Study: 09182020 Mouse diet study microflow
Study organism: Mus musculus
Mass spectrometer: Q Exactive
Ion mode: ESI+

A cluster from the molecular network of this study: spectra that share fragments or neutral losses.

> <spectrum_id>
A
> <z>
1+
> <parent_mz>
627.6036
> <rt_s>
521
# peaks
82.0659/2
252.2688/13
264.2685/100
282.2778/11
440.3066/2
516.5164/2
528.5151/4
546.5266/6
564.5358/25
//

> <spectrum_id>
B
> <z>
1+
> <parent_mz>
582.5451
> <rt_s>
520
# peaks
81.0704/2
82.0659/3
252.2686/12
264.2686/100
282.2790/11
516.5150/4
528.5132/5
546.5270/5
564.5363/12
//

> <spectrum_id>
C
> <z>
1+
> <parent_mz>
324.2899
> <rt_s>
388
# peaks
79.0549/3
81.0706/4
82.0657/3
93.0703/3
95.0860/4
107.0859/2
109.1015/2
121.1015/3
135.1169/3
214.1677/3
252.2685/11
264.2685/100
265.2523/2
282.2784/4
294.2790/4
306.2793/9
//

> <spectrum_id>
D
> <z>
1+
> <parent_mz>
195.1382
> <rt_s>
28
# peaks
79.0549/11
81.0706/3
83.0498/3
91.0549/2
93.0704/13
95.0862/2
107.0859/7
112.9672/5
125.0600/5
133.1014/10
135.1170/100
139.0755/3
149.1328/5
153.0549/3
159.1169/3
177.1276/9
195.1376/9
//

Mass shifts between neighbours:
A = B +C2H7N (45.0585)
B = C +C16H34O2 (258.2552)
C = D +C8H19N (129.1518)

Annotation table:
B: Lipid Cer 36:1;O3 (C36H71NO4, [M+H]+); chains and positions are not fixed.
A: C38H79N2O4+; most likely C38H75NO4 as [M+NH4]+. No structure assigned. Class: Sphingolipids.
C: Lipid Cer 18:1;O2/2:0 (C20H39NO3, [M+H-H2O]+), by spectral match. Compound class: ceramide.
D: Composition C12H19O2+; not identified further.
